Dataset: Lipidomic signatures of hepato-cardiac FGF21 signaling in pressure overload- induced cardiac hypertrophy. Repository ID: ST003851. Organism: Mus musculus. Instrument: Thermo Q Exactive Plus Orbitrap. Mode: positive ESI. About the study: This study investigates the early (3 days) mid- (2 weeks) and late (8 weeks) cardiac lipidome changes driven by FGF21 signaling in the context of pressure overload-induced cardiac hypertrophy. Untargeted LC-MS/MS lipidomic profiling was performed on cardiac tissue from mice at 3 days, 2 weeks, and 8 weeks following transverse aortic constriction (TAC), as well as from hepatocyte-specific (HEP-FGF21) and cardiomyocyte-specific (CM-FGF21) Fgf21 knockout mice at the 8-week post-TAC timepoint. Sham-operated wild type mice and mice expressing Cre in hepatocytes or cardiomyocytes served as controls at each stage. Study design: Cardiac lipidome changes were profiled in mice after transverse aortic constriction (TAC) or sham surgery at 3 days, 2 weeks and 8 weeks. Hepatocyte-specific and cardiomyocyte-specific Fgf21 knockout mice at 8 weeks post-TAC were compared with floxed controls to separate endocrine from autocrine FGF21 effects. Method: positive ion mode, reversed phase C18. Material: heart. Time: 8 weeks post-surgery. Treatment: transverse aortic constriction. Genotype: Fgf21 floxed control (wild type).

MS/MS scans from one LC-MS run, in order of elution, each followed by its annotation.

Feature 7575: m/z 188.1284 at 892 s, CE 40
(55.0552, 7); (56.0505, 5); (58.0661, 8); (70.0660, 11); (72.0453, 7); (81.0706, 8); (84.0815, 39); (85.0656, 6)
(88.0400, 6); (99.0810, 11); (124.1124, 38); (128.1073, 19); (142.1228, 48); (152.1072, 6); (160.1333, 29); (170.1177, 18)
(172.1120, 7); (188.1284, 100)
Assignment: The ion is C9H18NO3+. (p = 0.99).
Peaks:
- 188.1284 C9H18NO3+ precursor
- 170.1177 C9H16NO2+ (H2O lost)
- 160.1333 C8H18NO2+ (CO lost)
- 152.1072 C9H14NO+ (2 H2O lost)
- 142.1228 C8H16NO+ (CH2O2 lost)
- 128.1073 C7H14NO+ (C2H4O2 lost)
- 124.1124 C8H14N+ (CH2O2 + H2O lost)
- 99.0810 C6H11O+ (C3H7NO2 lost)
- 88.0400 C3H6NO2+
- 85.0656 C5H9O+
- 84.0815 C5H10N+
- 81.0706 C6H9+
- 72.0453 C3H6NO+
- 70.0660 C4H8N+
- 58.0661 C3H8N+
- 56.0505 C3H6N+
- 55.0552 C4H7+

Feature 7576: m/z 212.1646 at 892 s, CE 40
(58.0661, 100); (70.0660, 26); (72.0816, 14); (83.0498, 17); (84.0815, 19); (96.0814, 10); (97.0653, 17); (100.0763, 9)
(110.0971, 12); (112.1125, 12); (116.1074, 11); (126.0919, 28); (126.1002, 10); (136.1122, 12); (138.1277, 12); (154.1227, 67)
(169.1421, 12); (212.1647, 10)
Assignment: The ion is C12H22NO2+. (p = 0.96).
Peaks:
- 212.1647 C12H22NO2+ precursor
- 154.1227 C9H16NO+ (C3H6O lost)
- 138.1277 C9H16N+ (C3H6O2 lost)
- 136.1122 C9H14N+ (C3H8O2 lost)
- 126.0919 C7H12NO+ (C5H10O lost)
- 116.1074 C6H14NO+ (C6H8O lost)
- 112.1125 C7H14N+
- 110.0971 C7H12N+
- 100.0763 C5H10NO+
- 97.0653 C6H9O+
- 96.0814 C6H10N+
- 84.0815 C5H10N+
- 83.0498 C5H7O+
- 72.0816 C4H10N+
- 70.0660 C4H8N+
- 58.0661 C3H8N+

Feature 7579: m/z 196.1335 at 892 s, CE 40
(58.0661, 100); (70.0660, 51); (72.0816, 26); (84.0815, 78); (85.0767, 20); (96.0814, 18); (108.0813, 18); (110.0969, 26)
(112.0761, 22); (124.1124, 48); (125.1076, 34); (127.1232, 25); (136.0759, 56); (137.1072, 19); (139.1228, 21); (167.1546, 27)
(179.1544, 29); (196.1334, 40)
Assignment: The ion is C11H18NO2+. (p = 0.98).
Peaks:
- 196.1334 C11H18NO2+ precursor
- 136.0759 C8H10NO+ (C3H8O lost)
- 124.1124 C8H14N+ (C3H4O2 lost)
- 112.0761 C6H10NO+ (C5H8O lost)
- 110.0969 C7H12N+ (C4H6O2 lost)
- 108.0813 C7H10N+ (C4H8O2 lost)
- 96.0814 C6H10N+
- 84.0815 C5H10N+
- 72.0816 C4H10N+
- 70.0660 C4H8N+
- 58.0661 C3H8N+

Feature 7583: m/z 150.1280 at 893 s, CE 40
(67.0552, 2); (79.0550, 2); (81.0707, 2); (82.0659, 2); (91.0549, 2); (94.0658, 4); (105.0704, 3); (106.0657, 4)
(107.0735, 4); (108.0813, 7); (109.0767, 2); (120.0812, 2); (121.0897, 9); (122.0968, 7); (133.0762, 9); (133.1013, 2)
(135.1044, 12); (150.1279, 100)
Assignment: The ion is C10H16N+. (p = 1.00).
Peaks:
- 150.1279 C10H16N+ precursor
- 133.1013 C10H13+ (NH3 lost)
- 121.0897 C8H11N+•
- 108.0813 C7H10N+ (C3H6 lost)
- 107.0735 C7H9N+•
- 106.0657 C7H8N+ (C3H8 lost)
- 105.0704 C8H9+ (C2H7N lost)
- 94.0658 C6H8N+ (C4H8 lost)
- 91.0549 C7H7+ (C3H9N lost)
- 82.0659 C5H8N+ (C5H8 lost)
- 81.0707 C6H9+ (C4H7N lost)
- 79.0550 C6H7+ (C4H9N lost)
- 67.0552 C5H7+ (C5H9N lost)

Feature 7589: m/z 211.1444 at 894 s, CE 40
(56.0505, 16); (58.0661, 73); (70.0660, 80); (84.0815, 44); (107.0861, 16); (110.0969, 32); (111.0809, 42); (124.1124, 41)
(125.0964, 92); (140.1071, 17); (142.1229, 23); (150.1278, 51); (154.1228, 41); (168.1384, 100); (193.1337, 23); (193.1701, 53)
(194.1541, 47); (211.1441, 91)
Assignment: The ion is C11H19N2O2+. (p = 0.92).
Peaks:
- 211.1441 C11H19N2O2+ precursor
- 193.1337 C11H17N2O+ (H2O lost)
- 168.1384 C10H18NO+ (HNCO lost)
- 154.1228 C9H16NO+ (C2H3NO lost)
- 150.1278 C10H16N+ (CH3NO2 lost)
- 142.1229 C8H16NO+ (C3H3NO lost)
- 140.1071 C8H14NO+ (C3H5NO lost)
- 125.0964 C8H13O+ (C3H6N2O lost)
- 124.1124 C8H14N+ (C3H5NO2 lost)
- 111.0809 C7H11O+
- 110.0969 C7H12N+
- 107.0861 C8H11+
- 84.0815 C5H10N+
- 70.0660 C4H8N+
- 58.0661 C3H8N+
- 56.0505 C3H6N+

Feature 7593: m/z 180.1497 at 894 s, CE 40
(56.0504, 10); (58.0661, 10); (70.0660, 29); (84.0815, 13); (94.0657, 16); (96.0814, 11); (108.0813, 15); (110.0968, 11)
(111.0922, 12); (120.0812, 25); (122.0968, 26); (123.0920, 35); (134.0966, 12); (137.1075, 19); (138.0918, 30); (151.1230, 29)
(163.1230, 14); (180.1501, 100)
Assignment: The ion is C10H18N3+. (p = 0.99).
Peaks:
- 180.1501 C10H18N3+ precursor
- 163.1230 C10H15N2+ (NH3 lost)
- 151.1230 C9H15N2+ (CH3N lost)
- 137.1075 C8H13N2+ (C2H5N lost)
- 123.0920 C7H11N2+ (C3H7N lost)
- 111.0922 C6H11N2+ (C4H7N lost)
- 110.0968 C7H12N+ (C3H6N2 lost)
- 108.0813 C7H10N+ (C3H8N2 lost)
- 96.0814 C6H10N+ (C4H8N2 lost)
- 94.0657 C6H8N+ (C4H10N2 lost)
- 84.0815 C5H10N+ (C5H8N2 lost)
- 70.0660 C4H8N+
- 58.0661 C3H8N+
- 56.0504 C3H6N+

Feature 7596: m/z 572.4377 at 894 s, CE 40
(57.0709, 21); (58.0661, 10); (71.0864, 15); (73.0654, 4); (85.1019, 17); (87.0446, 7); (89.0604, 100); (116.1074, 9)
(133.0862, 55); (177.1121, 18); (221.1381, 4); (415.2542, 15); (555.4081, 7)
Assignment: The ion is C28H62NO10+. Likely class: Organooxygen compounds. (p = 1.00).
Peaks:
- 133.0862 C6H13O3+
- 89.0604 C4H9O2+
- 87.0446 C4H7O2+
- 85.1019 C6H13+
- 73.0654 C4H9O+
- 71.0864 C5H11+
- 57.0709 C4H9+

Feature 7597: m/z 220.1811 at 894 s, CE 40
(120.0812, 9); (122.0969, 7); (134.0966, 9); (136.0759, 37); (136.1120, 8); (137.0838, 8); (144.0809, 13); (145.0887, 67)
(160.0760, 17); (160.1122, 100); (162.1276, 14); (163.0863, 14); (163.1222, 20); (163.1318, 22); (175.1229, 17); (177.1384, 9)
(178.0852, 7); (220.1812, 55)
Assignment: The ion is C13H22N3+. Another ion of the same compound would help confirm this. (p = 0.94).
Peaks:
- 220.1812 C13H22N3+ precursor
- 160.1122 C11H14N+ (C2H8N2 lost)
- 145.0887 C10H11N+•
- 136.1120 C9H14N+ (C4H8N2 lost)
